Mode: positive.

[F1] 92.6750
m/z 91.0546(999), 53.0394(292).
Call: No annotation. Retention time: 12.3 min. CE 30.

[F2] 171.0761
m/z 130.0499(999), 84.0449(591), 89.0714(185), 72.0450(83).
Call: Ion formula C7H11N2O3+; adduct and structure open. Likely class: Carboxylic acids and derivatives. Estimated probability 1.00. Retention time: 12.3 min. CE 30.
Fragment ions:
72.0450 C3H6NO+ (C4H5NO2 lost)
84.0449 C4H6NO+ (C3H5NO2 lost)
89.0714 C3H9N2O+ (C4H2O2 lost)
130.0499 C5H8NO3+ (C2H3N lost)
Possible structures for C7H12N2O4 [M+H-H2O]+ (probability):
Aceglutamide, CC(=O)NC(CCC(N)=O)C(=O)O, p=30%
something else, p=70%

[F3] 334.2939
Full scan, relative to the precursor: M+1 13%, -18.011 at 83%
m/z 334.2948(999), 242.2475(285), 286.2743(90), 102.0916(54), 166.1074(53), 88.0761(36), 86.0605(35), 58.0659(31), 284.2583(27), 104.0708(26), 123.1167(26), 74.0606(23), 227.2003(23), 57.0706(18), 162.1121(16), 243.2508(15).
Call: Ion formula C18H40NO4+; adduct and structure open. Likely class: Organonitrogen compounds. Estimated probability 0.99. Retention time: 12.3 min. CE 30.
Fragment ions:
57.0706 C4H9+
58.0659 C3H8N+
74.0606 C3H8NO+
86.0605 C4H8NO+
88.0761 C4H10NO+
102.0916 C5H12NO+
104.0708 C4H10NO2+
123.1167 C9H15+
162.1121 C7H16NO3+
166.1074 C6H16NO4+
242.2475 C15H32NO+ (C3H8O3 lost)
284.2583 C17H34NO2+ (CH6O2 lost)
286.2743 C17H36NO2+ (CH4O2 lost)
334.2948 C18H40NO4+ (precursor)

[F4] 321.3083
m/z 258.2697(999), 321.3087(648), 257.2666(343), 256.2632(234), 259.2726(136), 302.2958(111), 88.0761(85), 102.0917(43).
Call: No annotation. Retention time: 12.3 min. CE 30.

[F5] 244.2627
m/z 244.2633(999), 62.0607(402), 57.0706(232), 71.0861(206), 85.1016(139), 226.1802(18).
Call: Ion C15H34NO+, likely [M+H]+ of C15H33NO; structure open. Estimated probability 0.99. Retention time: 12.4 min. CE 30.
Fragment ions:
57.0706 C4H9+
62.0607 C2H8NO+
71.0861 C5H11+
85.1016 C6H13+
244.2633 C15H34NO+ (precursor)
Possible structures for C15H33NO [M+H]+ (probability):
2-(tridecan-2-ylamino)ethanol, CCCCCCCCCCCC(C)NCCO, p=16%
something else, p=84%

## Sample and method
Source: Mus musculus
Mass spectrometer: Thermo Q Exactive Orbitrap
Study design: Mice underwent unilateral renal ischemia-reperfusion (UIR) or sham surgery, then received FG4592 or vehicle daily for 18 days. Kidney metabolomes at day 21 were compared to study the AKI to CKD transition and the effect of FG4592.
Method: positive mode
Strain: C57BL/6
Material: kidney
Time: day 21 after surgery
Treatment: unilateral ischemia-reperfusion (UIR)
Data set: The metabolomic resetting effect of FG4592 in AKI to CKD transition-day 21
